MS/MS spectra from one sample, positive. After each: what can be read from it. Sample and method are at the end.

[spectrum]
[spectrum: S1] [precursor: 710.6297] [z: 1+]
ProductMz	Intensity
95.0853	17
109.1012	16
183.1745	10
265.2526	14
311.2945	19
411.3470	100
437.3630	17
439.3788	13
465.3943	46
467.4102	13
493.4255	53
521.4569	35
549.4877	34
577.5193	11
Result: triacylglycerol; TG 40:1; C43H80O6; [M+NH4]+. Retention 1526 s.
Peaks: 95.0853 C7H11+; 109.1012 C8H13+; 183.1745 C12H23O+; 265.2526 C18H33O+; 311.2945 C20H39O2+; 411.3470 C25H47O4+; 437.3630 C27H49O4+; 439.3788 C27H51O4+; 465.3943 C29H53O4+; 467.4102 C29H55O4+; 493.4255 C31H57O4+; 521.4569 C33H61O4+ loss of C10H23NO2; 549.4877 C35H65O4+ loss of C8H19NO2; 577.5193 C37H69O4+ loss of C6H15NO2

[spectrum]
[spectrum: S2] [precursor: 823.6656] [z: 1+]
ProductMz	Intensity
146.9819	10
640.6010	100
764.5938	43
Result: C46H93N2NaO6P+; most likely C46H93N2O6P as [M+Na]+. No structure assigned. Retention 1433 s.
Peaks: 146.9819 C2H5NaO4P+; 764.5938 C43H84NNaO6P+ loss of C3H9N

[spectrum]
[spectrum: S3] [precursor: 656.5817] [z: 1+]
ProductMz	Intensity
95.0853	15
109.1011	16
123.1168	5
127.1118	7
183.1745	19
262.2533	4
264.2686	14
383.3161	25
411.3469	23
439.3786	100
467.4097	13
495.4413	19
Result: [M+NH4]+ of TG 36:0, C39H74O6 (rule-based lipid annotation). Sum composition; the individual chains are not resolved. Retention 1471 s.
Peaks: 95.0853 C7H11+; 109.1011 C8H13+; 123.1168 C9H15+; 127.1118 C8H15O+; 183.1745 C12H23O+; 262.2533 C18H32N+; 264.2686 C18H34N+; 383.3161 C23H43O4+; 411.3469 C25H47O4+; 439.3786 C27H51O4+; 467.4097 C29H55O4+ loss of C10H23NO2; 495.4413 C31H59O4+ loss of C8H19NO2

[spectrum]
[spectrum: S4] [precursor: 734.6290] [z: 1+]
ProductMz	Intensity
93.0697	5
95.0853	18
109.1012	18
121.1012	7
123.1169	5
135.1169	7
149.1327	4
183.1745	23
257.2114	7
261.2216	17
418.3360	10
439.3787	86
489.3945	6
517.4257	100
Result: triacylglycerol; TG 42:3; C45H80O6; [M+NH4]+. Retention 1496 s.
Peaks: 93.0697 C7H9+; 95.0853 C7H11+; 109.1012 C8H13+; 121.1012 C9H13+; 123.1169 C9H15+; 135.1169 C10H15+; 149.1327 C11H17+; 183.1745 C12H23O+; 257.2114 C15H29O3+; 261.2216 C18H29O+; 439.3787 C27H51O4+; 489.3945 C31H53O4+; 517.4257 C33H57O4+

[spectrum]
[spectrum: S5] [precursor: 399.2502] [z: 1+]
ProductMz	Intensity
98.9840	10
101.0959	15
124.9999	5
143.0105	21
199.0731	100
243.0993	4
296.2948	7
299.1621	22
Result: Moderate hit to Tri(butoxyethyl)phosphate, CCCCOCCOP(=O)(OCCOCCCC)OCCOCCCC; C18H39O7P as [M+H]+. The formula is firmer than the structure. (Organic acids and derivatives > Organic phosphoric acids and derivatives). Retention 1499 s.
Peaks: 98.9840 H4O4P+; 101.0959 C6H13O+; 124.9999 C2H6O4P+; 143.0105 C2H8O5P+; 199.0731 C6H16O5P+; 243.0993 C8H20O6P+ loss of C10H20O; 299.1621 C12H28O6P+ loss of C6H12O

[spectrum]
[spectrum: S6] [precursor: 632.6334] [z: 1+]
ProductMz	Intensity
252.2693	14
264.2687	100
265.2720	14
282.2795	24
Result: Lipid: Cer 18:1;O2/24:0 (C42H83NO3, [M+H-H2O]+). Retention 1517 s.
Peaks: 252.2693 C17H34N+; 264.2687 C18H34N+; 282.2795 C18H36NO+

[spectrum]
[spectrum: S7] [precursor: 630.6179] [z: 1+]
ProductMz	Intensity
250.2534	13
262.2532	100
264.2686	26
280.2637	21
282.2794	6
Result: The ion is C42H80NO2+. Retention 1476 s.
Peaks: 250.2534 C17H32N+; 262.2532 C18H32N+; 264.2686 C18H34N+; 280.2637 C18H34NO+; 282.2794 C18H36NO+

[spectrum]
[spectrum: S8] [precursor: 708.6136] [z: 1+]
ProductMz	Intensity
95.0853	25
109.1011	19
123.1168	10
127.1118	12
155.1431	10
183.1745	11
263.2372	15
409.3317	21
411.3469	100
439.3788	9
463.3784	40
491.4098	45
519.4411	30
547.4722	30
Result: [M+NH4]+ of TG 40:2, C43H78O6 (rule-based lipid annotation). Retention 1486 s.
Peaks: 95.0853 C7H11+; 109.1011 C8H13+; 123.1168 C9H15+; 127.1118 C8H15O+; 155.1431 C10H19O+; 183.1745 C12H23O+; 263.2372 C18H31O+; 409.3317 C25H45O4+; 411.3469 C25H47O4+; 439.3788 C27H51O4+; 463.3784 C29H51O4+; 491.4098 C31H55O4+; 519.4411 C33H59O4+ loss of C10H23NO2; 547.4722 C35H63O4+ loss of C8H19NO2

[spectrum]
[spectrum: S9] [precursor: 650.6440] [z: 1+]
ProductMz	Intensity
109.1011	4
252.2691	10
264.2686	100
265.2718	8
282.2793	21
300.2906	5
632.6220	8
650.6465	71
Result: Cer 18:1;O2/24:0, C42H83NO3, [M+H]+; ceramide by its class-specific fragments. Double-bond positions are not determined. Retention 1518 s.
Peaks: 109.1011 C8H13+; 252.2691 C17H34N+; 264.2686 C18H34N+; 282.2793 C18H36NO+; 300.2906 C18H38NO2+; 650.6465 C42H84NO3+ precursor

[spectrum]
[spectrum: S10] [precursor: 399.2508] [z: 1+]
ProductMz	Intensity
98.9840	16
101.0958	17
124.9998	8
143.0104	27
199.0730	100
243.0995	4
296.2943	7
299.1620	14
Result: C18H39O7P, [M+H]+: Tri(butoxyethyl)phosphate or an isomer (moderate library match). CCCCOCCOP(=O)(OCCOCCCC)OCCOCCCC. Class: Organic acids and derivatives / Organic phosphoric acids and derivatives. Retention 1510 s.
Peaks: 124.9998 C2H6O4P+; 143.0104 C2H8O5P+; 199.0730 C6H16O5P+; 243.0995 C8H20O6P+ loss of C10H20O; 299.1620 C12H28O6P+ loss of C6H12O

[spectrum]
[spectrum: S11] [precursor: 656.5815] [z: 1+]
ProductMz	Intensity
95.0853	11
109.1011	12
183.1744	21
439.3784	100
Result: [M+NH4]+ of TG 36:0, C39H74O6 (rule-based lipid annotation). Only the total of carbons and double bonds is known. Retention 1461 s.
Peaks: 95.0853 C7H11+; 109.1011 C8H13+; 183.1744 C12H23O+; 439.3784 C27H51O4+

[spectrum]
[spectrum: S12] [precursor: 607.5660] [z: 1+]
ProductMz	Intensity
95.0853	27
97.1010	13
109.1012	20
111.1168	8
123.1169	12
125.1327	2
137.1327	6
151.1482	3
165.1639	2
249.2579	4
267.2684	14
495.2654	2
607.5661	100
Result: The ion is C39H75O4+. Retention 1505 s.
Peaks: 95.0853 C7H11+; 97.1010 C7H13+; 109.1012 C8H13+; 111.1168 C8H15+; 123.1169 C9H15+; 125.1327 C9H17+; 137.1327 C10H17+; 151.1482 C11H19+; 165.1639 C12H21+; 249.2579 C18H33+; 267.2684 C18H35O+; 607.5661 C39H75O4+ precursor

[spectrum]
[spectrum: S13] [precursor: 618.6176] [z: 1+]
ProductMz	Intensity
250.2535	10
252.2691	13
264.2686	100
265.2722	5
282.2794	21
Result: Head-group and chain ions give ceramide: Cer 18:1;O2/23:0, C41H81NO3, [M+H-H2O]+. Retention 1495 s.
Peaks: 250.2535 C17H32N+; 252.2691 C17H34N+; 264.2686 C18H34N+; 282.2794 C18H36NO+

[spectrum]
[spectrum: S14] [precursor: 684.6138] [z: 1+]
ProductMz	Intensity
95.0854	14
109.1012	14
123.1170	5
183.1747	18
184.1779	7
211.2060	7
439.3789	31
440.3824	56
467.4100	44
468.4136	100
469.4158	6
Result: [M+NH4]+ of TG 38:0, C41H78O6 (rule-based lipid annotation). Retention 1508 s.
Peaks: 95.0854 C7H11+; 109.1012 C8H13+; 123.1170 C9H15+; 183.1747 C12H23O+; 211.2060 C14H27O+; 439.3789 C27H51O4+; 467.4100 C29H55O4+

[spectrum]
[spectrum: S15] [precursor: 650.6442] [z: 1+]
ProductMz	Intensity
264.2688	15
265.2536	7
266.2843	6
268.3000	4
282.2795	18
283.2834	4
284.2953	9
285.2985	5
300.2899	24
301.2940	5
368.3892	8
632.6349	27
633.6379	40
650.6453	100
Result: ceramide; Cer 18:1;O2/24:0; C42H83NO3; [M+H]+. Double-bond positions are not determined. Retention 1487 s.
Peaks: 264.2688 C18H34N+; 265.2536 C18H33O+; 266.2843 C18H36N+; 268.3000 C18H38N+; 282.2795 C18H36NO+; 284.2953 C18H38NO+; 300.2899 C18H38NO2+; 368.3892 C24H50NO+; 632.6349 C42H82NO2+ loss of H2O; 650.6453 C42H84NO3+ precursor

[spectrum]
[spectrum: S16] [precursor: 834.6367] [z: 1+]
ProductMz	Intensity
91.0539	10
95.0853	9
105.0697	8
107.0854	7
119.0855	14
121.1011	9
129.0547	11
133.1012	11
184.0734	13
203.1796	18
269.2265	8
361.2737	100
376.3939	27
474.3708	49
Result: The ion is C49H89NO7P+. Class: Glycerophospholipids. Retention 1440 s.
Peaks: 91.0539 C7H7+; 95.0853 C7H11+; 105.0697 C8H9+; 107.0854 C8H11+; 119.0855 C9H11+; 121.1011 C9H13+; 129.0547 C6H9O3+; 133.1012 C10H13+; 184.0734 C5H15NO4P+; 203.1796 C15H23+; 269.2265 C20H29+; 361.2737 C23H37O3+; 376.3939 C26H50N+; 474.3708 C26H53NO4P+

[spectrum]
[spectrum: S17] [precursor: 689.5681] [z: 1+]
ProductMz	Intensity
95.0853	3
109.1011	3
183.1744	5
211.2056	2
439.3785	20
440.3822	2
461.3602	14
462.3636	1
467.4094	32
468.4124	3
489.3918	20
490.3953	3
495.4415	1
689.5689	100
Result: Ion formula probably C41H78NaO6+. Retention 1512 s.
Peaks: 95.0853 C7H11+; 109.1011 C8H13+; 183.1744 C12H23O+; 211.2056 C14H27O+; 439.3785 C27H51O4+; 461.3602 C27H50NaO4+; 467.4094 C29H55O4+; 489.3918 C29H54NaO4+; 495.4415 C31H59O4+ loss of C10H19NaO2; 689.5689 C41H78NaO6+ precursor

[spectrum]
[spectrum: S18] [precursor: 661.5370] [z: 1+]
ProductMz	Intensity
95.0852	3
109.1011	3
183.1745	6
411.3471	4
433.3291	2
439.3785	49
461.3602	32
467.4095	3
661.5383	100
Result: Ion formula probably C39H74NaO6+. Retention 1463 s.
Peaks: 95.0852 C7H11+; 109.1011 C8H13+; 183.1745 C12H23O+; 411.3471 C25H47O4+; 433.3291 C25H46NaO4+; 439.3785 C27H51O4+; 461.3602 C27H50NaO4+; 467.4095 C29H55O4+ loss of C10H19NaO2; 661.5383 C39H74NaO6+ precursor

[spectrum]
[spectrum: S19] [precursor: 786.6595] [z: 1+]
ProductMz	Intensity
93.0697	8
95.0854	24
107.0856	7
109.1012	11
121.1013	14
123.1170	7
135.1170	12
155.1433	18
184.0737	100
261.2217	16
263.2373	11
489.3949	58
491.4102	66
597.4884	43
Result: Lipid: TG 46:5 (C49H84O6, [M+NH4]+). Retention 1503 s.
Peaks: 93.0697 C7H9+; 95.0854 C7H11+; 107.0856 C8H11+; 109.1012 C8H13+; 121.1013 C9H13+; 123.1170 C9H15+; 135.1170 C10H15+; 155.1433 C10H19O+; 261.2217 C18H29O+; 263.2373 C18H31O+; 489.3949 C31H53O4+; 491.4102 C31H55O4+; 597.4884 C39H65O4+ loss of C10H23NO2

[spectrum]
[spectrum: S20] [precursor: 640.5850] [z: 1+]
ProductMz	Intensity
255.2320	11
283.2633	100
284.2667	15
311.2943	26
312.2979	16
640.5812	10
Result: Ion formula probably C39H78NO5+. Retention 1459 s.
Peaks: 255.2320 C16H31O2+; 283.2633 C18H35O2+; 311.2943 C20H39O2+; 640.5812 C39H78NO5+ precursor

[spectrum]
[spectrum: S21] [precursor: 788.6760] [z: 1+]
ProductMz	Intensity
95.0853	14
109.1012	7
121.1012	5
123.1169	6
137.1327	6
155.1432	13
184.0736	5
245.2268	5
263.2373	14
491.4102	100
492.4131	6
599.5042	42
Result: [M+NH4]+ of TG 46:4, C49H86O6 (rule-based lipid annotation). Retention 1533 s.
Peaks: 95.0853 C7H11+; 109.1012 C8H13+; 121.1012 C9H13+; 123.1169 C9H15+; 137.1327 C10H17+; 155.1432 C10H19O+; 245.2268 C18H29+; 263.2373 C18H31O+; 491.4102 C31H55O4+; 599.5042 C39H67O4+ loss of C10H23NO2

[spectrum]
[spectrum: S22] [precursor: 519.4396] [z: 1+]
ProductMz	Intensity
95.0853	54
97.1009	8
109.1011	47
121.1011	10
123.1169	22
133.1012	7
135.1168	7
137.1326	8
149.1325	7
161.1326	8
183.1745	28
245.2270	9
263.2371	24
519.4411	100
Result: The ion is C33H59O4+. Class: Glycerolipids. Retention 1522 s.
Peaks: 95.0853 C7H11+; 97.1009 C7H13+; 109.1011 C8H13+; 121.1011 C9H13+; 123.1169 C9H15+; 133.1012 C10H13+; 135.1168 C10H15+; 137.1326 C10H17+; 149.1325 C11H17+; 161.1326 C12H17+; 183.1745 C12H23O+; 245.2270 C18H29+; 263.2371 C18H31O+; 519.4411 C33H59O4+ precursor

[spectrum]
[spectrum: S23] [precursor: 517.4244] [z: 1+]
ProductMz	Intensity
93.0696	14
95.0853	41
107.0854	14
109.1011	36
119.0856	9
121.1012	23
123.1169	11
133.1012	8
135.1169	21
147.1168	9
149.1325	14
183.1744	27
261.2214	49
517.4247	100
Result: The ion is C33H57O4+. Class: Glycerolipids. Retention 1490 s.
Peaks: 93.0696 C7H9+; 95.0853 C7H11+; 107.0854 C8H11+; 109.1011 C8H13+; 119.0856 C9H11+; 121.1012 C9H13+; 123.1169 C9H15+; 133.1012 C10H13+; 135.1169 C10H15+; 147.1168 C11H15+; 149.1325 C11H17+; 183.1744 C12H23O+; 261.2214 C18H29O+; 517.4247 C33H57O4+ precursor

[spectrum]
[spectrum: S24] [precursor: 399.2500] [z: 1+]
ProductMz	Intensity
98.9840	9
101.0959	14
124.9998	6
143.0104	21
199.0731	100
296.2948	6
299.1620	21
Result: Level 3: C18H39O7P | [M+H]+ | Tri(butoxyethyl)phosphate or isomer | CCCCOCCOP(=O)(OCCOCCCC)OCCOCCCC. Compound class: Organic acids and derivatives > Organic phosphoric acids and derivatives. Retention 1458 s.
Peaks: 98.9840 H4O4P+; 101.0959 C6H13O+; 124.9998 C2H6O4P+; 143.0104 C2H8O5P+; 199.0731 C6H16O5P+; 299.1620 C12H28O6P+ loss of C6H12O

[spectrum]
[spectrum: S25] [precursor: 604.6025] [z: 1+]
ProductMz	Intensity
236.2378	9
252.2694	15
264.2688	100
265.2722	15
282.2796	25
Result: Fragments are those of a ceramide. Mass fits Cer 18:1;O2/22:0, C40H79NO3, as [M+H-H2O]+. Retention 1469 s.
Peaks: 236.2378 C16H30N+; 252.2694 C17H34N+; 264.2688 C18H34N+; 282.2796 C18H36NO+

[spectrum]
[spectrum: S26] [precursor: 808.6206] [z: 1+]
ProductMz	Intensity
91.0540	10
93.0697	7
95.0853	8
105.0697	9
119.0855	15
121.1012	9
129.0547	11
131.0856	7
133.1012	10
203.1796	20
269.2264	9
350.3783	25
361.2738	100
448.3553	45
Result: The ion is C47H87NO7P+. Class: Glycerophospholipids. Retention 1442 s.
Peaks: 91.0540 C7H7+; 93.0697 C7H9+; 95.0853 C7H11+; 105.0697 C8H9+; 119.0855 C9H11+; 121.1012 C9H13+; 129.0547 C6H9O3+; 131.0856 C10H11+; 133.1012 C10H13+; 203.1796 C15H23+; 269.2264 C20H29+; 350.3783 C24H48N+; 361.2738 C23H37O3+; 448.3553 C24H51NO4P+

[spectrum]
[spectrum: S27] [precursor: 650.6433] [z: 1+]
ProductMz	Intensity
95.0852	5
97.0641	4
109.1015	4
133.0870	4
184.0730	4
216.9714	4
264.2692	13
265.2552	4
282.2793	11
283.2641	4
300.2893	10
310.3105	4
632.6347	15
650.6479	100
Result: [M+H]+ of Cer 18:1;O2/24:0, C42H83NO3 (rule-based lipid annotation). Retention 1529 s.
Peaks: 95.0852 C7H11+; 97.0641 C6H9O+; 109.1015 C8H13+; 264.2692 C18H34N+; 282.2793 C18H36NO+; 283.2641 C18H35O2+; 300.2893 C18H38NO2+; 310.3105 C20H40NO+; 632.6347 C42H82NO2+ loss of H2O; 650.6479 C42H84NO3+ precursor

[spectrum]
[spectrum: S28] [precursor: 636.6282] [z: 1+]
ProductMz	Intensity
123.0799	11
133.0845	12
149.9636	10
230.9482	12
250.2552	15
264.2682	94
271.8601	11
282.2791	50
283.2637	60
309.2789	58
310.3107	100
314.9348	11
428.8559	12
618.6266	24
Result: Fragments are those of a ceramide. Mass fits Cer 18:1;O2/23:0, C41H81NO3, as [M+H]+. Retention 1496 s.
Peaks: 123.0799 C8H11O+; 264.2682 C18H34N+; 282.2791 C18H36NO+; 283.2637 C18H35O2+; 309.2789 C20H37O2+; 310.3107 C20H40NO+

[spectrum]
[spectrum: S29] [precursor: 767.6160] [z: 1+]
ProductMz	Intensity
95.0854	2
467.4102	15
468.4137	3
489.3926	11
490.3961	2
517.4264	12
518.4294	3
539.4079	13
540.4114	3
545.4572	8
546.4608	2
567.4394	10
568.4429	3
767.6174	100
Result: C47H84NaO6+; most likely C47H84O6 as [M+Na]+. No structure assigned. Retention 1534 s.
Peaks: 95.0854 C7H11+; 467.4102 C29H55O4+; 517.4264 C33H57O4+; 539.4079 C33H56NaO4+; 545.4572 C35H61O4+; 567.4394 C35H60NaO4+; 767.6174 C47H84NaO6+ precursor

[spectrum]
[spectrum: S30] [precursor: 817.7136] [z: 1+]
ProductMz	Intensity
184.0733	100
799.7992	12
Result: Fragments are those of a sphingomyelin. Mass fits SM 42:0;O2, C47H97N2O6P, as [M+H]+. Retention 1470 s.
Peaks: 184.0733 C5H15NO4P+

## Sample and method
Organism: Homo sapiens
MS platform: LTQ Velos ETD
Material: blood plasma
Method: LC-MS/MS lipidomics, positive mode
Project: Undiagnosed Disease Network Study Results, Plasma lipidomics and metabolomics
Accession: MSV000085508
